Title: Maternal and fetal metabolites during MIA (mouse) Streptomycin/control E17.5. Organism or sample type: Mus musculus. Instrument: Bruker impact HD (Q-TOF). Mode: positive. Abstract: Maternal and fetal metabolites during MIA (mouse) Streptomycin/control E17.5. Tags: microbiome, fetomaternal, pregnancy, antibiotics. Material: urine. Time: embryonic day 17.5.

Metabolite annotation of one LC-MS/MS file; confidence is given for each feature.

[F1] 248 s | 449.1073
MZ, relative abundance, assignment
123.0395, 16, 
153.0179, 22, 
197.0648, 15, 
215.0734, 35, 
216.0855, 14, 
243.0673, 48, C14H11O4+
244.0742, 14, 
253.0435, 13, 
255.0644, 19, 
271.0598, 999, C15H11O5+ (C6H10O6 lost)
272.0646, 245, 
273.0746, 338, C15H13O5+ (C6H8O6 lost)
274.0789, 22, 
287.1261, 19, 
377.1057, 14, 
447.0940, 193, 
447.1672, 17, 
447.2078, 27, 
-> The ion is C21H21O11+. Estimated probability 1.00.

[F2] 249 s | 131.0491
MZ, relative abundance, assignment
98.0238, 17, 
102.0103, 6, 
103.0544, 289, C8H7+ (CO lost)
104.0568, 7, 
122.0218, 14, 
131.0486, 999, precursor
-> Likely formula C9H6O ([M+H]+, ion C9H7O+). Estimated probability 0.91.
Chance of each structure: Cinnamic acid, O=C(O)C=Cc1ccccc1 as [M+H-H2O]+ 0.14; 2H-cyclopropa[g][1]benzofuran, C1=c2ccc3c(c21)OCC=3 as [M+H]+ 0.03; none of these 0.83

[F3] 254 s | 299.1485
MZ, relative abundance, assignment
81.0350, 28, 
83.0492, 40, 
85.0292, 66, C4H5O2+
87.0427, 50, 
91.0544, 31, 
99.0436, 34, 
103.0379, 45, C4H7O3+ (C11H16O3 lost)
107.0828, 58, 
111.0429, 61, 
119.0844, 58, 
129.0541, 443, C6H9O3+ (C9H14O3 lost)
135.0800, 999, C9H11O+ (C6H12O5 lost)
136.0835, 72, 
147.0634, 202, 
165.0758, 416, C6H13O5+ (C9H10O lost)
166.0782, 29, 
295.0121, 27, 
299.1476, 36, precursor
-> Likely formula C15H22O6 ([M+H]+, ion C15H23O6+). Estimated probability 0.95.
Chance of each structure for C15H22O6 [M+H]+: Cc1ccc(C2OCC(O)C(C(O)C(O)CO)O2)cc1C 0.08; Cc1ccc(C2OC(CO)C(O)C(C(O)CO)O2)cc1C 0.08; Cc1ccc(C2OCC(O)C(C(O)C(O)CO)O2)c(C)c1 0.06; none of these 0.78

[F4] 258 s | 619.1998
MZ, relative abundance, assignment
181.0102, 37, 
187.0069, 12, 
187.0450, 12, 
199.0210, 261, C6H8NaO6+
200.0229, 22, 
205.0197, 19, 
217.0314, 21, 
248.0421, 17, 
257.0573, 19, 
266.0548, 24, 
318.0877, 112, 
321.0947, 999, C14H18NaO7+
322.0999, 132, 
323.1026, 23, 
-> The ion is C28H36NaO14+. Class: Organooxygen compounds. Estimated probability 0.99.

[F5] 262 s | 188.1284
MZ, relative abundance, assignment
76.0391, 999, C2H6NO2+ (C7H12O lost)
77.0425, 19, 
85.1005, 31, 
95.0855, 460, C7H11+ (C2H7NO3 lost)
96.0903, 28, 
113.0953, 464, C7H13O+ (C2H5NO2 lost)
114.0970, 17, 
170.1159, 16, 
178.0595, 12, 
188.1281, 947, precursor
-> The ion is C9H18NO3+. Class: Carboxylic acids and derivatives. Estimated probability 1.00.

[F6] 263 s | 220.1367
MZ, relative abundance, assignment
83.0852, 65, C6H11+ (C4H11NO2S lost)
97.1010, 107, C7H13+ (C3H9NO2S lost)
115.0591, 10, 
125.0963, 225, C8H13O+ (C2H9NOS lost)
126.1002, 22, 
143.1055, 116, 
203.0651, 18, 
203.1094, 999, C10H19O2S+ (NH3 lost)
204.0853, 10, 
204.1112, 69, 
205.1047, 10, 
220.1374, 361, precursor
-> Best ion formula, uncertain: C10H22NO2S+. This ion alone may not settle the call. Estimated probability 0.71.

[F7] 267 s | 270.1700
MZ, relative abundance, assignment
76.0395, 312, C2H6NO2+ (C12H18O2 lost)
79.0549, 31, C6H7+ (C8H17NO4 lost)
93.0688, 110, C7H9+ (C7H15NO4 lost)
118.0492, 60, C4H8NO3+ (C10H16O lost)
133.1005, 131, C10H13+ (C4H11NO4 lost)
135.1173, 221, C10H15+ (C4H9NO4 lost)
149.1325, 210, C11H17+ (C3H7NO4 lost)
151.1108, 73, C10H15O+ (C4H9NO3 lost)
153.1268, 237, C10H17O+ (C4H7NO3 lost)
159.1181, 52, C12H15+ (C2H9NO4 lost)
177.1267, 277, C12H17O+ (C2H7NO3 lost)
178.1330, 77, 
182.0796, 39, 
195.1364, 77, 
206.1579, 73, 
252.1585, 529, C14H22NO3+ (H2O lost)
253.1622, 63, 
270.1696, 999, precursor
-> The ion is C14H24NO4+. Class: Carboxylic acids and derivatives. Estimated probability 1.00.

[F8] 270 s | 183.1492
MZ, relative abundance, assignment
85.0652, 26, 
156.1384, 997, C9H18NO+ (HCN lost)
157.1415, 91, 
159.9723, 26, 
177.9782, 14, 
183.1494, 999, precursor
-> Likely formula C10H18N2O ([M+H]+, ion C10H19N2O+). Estimated probability 0.99.

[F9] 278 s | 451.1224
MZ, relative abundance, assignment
121.0649, 245, C8H9O+
122.0682, 57, 
135.0397, 32, 
149.0592, 620, C9H9O2+
150.0633, 87, 
163.0380, 118, C9H7O3+
181.0480, 67, 
229.0829, 55, 
231.0889, 36, 
242.0536, 54, 
257.0827, 130, C15H13O4+ (C6H10O7 lost)
275.0916, 999, C15H15O5+ (C6H8O6 lost)
336.0834, 37, 
340.2022, 39, 
379.0185, 138, 
423.0130, 36, 
436.0044, 34, 
451.1252, 143, precursor
-> Likely formula C21H22O11 ([M+H]+, ion C21H23O11+). Estimated probability 0.94.

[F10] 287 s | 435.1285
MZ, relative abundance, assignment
85.0294, 14, 
119.0489, 36, 
121.0644, 243, C8H9O+
122.0694, 30, 
137.0249, 10, 
137.0606, 93, C8H9O2+
149.0597, 562, C9H9O2+
150.0636, 65, 
165.0555, 137, C9H9O3+
213.0912, 53, C14H13O2+
226.0624, 14, 
241.0873, 67, C15H13O3+ (C6H10O7 lost)
259.0973, 999, C15H15O4+ (C6H8O6 lost)
260.1002, 99, 
261.1015, 25, 
433.1844, 12, 
435.1331, 68, precursor
-> Likely formula C21H22O10 ([M+H]+, ion C21H23O10+). Estimated probability 0.95.
Chance of each structure for C21H22O10 [M+H]+: CC(C(=O)c1ccc(OC2OC(C(=O)O)C(O)C(O)C2O)cc1O)c1ccc(O)cc1 0.23; none of these 0.77

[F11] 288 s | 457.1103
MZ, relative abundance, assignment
121.0637, 20, C6H10NaO+
130.0867, 17, 
145.0433, 17, 
149.0596, 40, C9H9O2+
165.0586, 24, 
199.0196, 78, 
259.0993, 24, 
260.0995, 37, 
261.1049, 23, 
275.0518, 21, C12H12NaO6+ (C9H10O4 lost)
281.0799, 275, C15H14NaO4+ (C6H8O6 lost)
282.0823, 33, 
299.0841, 23, 
351.0716, 24, 
400.1007, 17, 
437.1846, 17, 
455.1856, 26, 
457.1090, 999, precursor
-> The ion is C21H22NaO10+. Estimated probability 0.96.

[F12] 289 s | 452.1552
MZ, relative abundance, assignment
121.0666, 116, 
122.0664, 75, 
137.0594, 37, 
149.0593, 661, C9H9O2+
165.0558, 88, C9H9O3+
171.0843, 57, 
213.0898, 76, C14H13O2+
247.0905, 42, 
257.0816, 44, C15H13O4+ (C6H13NO6 lost)
259.0612, 52, C14H11O5+ (C7H15NO5 lost)
259.0977, 999, C15H15O4+ (C6H11NO6 lost)
260.1003, 195, 
275.0908, 53, C15H15O5+ (C6H11NO5 lost)
398.1462, 37, 
435.0695, 40, 
435.1277, 686, C21H23O10+ (NH3 lost)
435.7575, 42, 
436.1302, 148, 
-> Likely formula C21H22O10 ([M+NH4]+, ion C21H26NO10+). Estimated probability 0.94.
Chance of each structure for C21H22O10 [M+NH4]+: CC(C(=O)c1ccc(OC2OC(C(=O)O)C(O)C(O)C2O)cc1O)c1ccc(O)cc1 0.17; none of these 0.83

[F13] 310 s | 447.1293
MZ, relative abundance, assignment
123.0435, 423, C7H7O2+
137.0599, 614, C8H9O2+
137.0972, 72, C9H13O+
148.0508, 69, 
159.0259, 76, 
161.0589, 159, C10H9O2+
172.9842, 72, 
182.0801, 72, 
185.1394, 76, 
226.1813, 78, 
234.8807, 83, 
271.0982, 999, C16H15O4+ (C6H8O6 lost)
272.1043, 186, 
280.1567, 72, 
321.9770, 69, 
334.9407, 69, 
354.9872, 72, 
410.9822, 72, 
-> The ion is C22H23O10+. Estimated probability 0.95.

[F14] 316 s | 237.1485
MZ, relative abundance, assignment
123.0810, 13, 
135.0802, 420, C9H11O+ (C5H10O2 lost)
136.0833, 21, 
177.1280, 32, 
181.0207, 14, 
181.0862, 999, C10H13O3+ (C4H8 lost)
182.0889, 99, 
191.1398, 13, 
237.1476, 265, precursor
-> The ion is C14H21O3+. Estimated probability 1.00.

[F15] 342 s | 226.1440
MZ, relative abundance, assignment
76.0389, 564, C2H6NO2+ (C10H14O lost)
79.0548, 34, C6H7+ (C6H13NO3 lost)
81.0700, 196, C6H9+ (C6H11NO3 lost)
84.9610, 41, 
93.0694, 78, C7H9+ (C5H11NO3 lost)
95.0845, 39, C7H11+ (C5H9NO3 lost)
108.0862, 34, 
117.9812, 43, 
119.0864, 38, C9H11+ (C3H9NO3 lost)
123.1171, 409, C9H15+ (C3H5NO3 lost)
130.0797, 41, 
133.1012, 422, C10H13+ (C2H7NO3 lost)
151.1108, 501, C10H15O+ (C2H5NO2 lost)
176.0556, 39, 
180.1352, 88, 
184.9857, 34, 
195.0181, 45, 
226.1441, 999, precursor
-> The ion is C12H20NO3+. Class: Carboxylic acids and derivatives. Estimated probability 1.00.

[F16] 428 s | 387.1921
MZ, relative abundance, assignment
83.0491, 51, C5H7O+
123.0531, 76, 
132.9856, 42, 
147.1203, 45, 
173.0901, 44, 
174.9879, 64, 
175.0144, 447, 
193.0223, 84, 
227.0439, 65, C12H7N2O3+ (C9H20O2 lost)
231.0769, 218, C12H11N2O3+ (C9H16O2 lost)
232.0818, 69, 
284.9166, 47, 
285.8666, 58, 
331.1287, 901, C17H19N2O5+ (C4H8 lost)
332.1344, 111, 
333.1200, 69, 
385.2858, 89, 
387.1941, 999, precursor
-> Likely formula C21H26N2O5 ([M+H]+, ion C21H27N2O5+). Estimated probability 0.93.

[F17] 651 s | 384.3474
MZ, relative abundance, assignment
81.0704, 192, C6H9+
83.0882, 94, 
95.0814, 130, 
100.0761, 139, C5H10NO+
111.0786, 118, 
111.1174, 98, C8H15+
125.0944, 147, 
144.0473, 94, 
149.1308, 212, 
292.7040, 102, 
303.1263, 102, 
321.3142, 139, C22H41O+ (CH5NO2 lost)
322.7867, 135, 
329.8130, 130, 
338.3440, 999, C22H44NO+ (CH2O2 lost)
339.3523, 314, 
360.8483, 98, 
370.2523, 98, 
-> The ion is C23H46NO3+. Estimated probability 0.99.

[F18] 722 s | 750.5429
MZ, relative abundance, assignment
119.0813, 60, 
187.1438, 55, 
215.1474, 55, 
269.2230, 49, 
330.2729, 54, 
361.2357, 97, C22H33O4+
361.2756, 694, C23H37O3+
362.2797, 192, 
390.2756, 469, C20H41NO4P+
446.3141, 49, 
484.2819, 251, C25H43NO6P+
485.2777, 110, 
609.5198, 325, 
610.5239, 144, 
611.5201, 102, C37H72O4P+ (C6H5NO3 lost)
747.4854, 99, 
748.4916, 80, 
750.5438, 999, precursor
-> The ion is C43H77NO7P+. Class: Glycerophospholipids. Estimated probability 1.00.
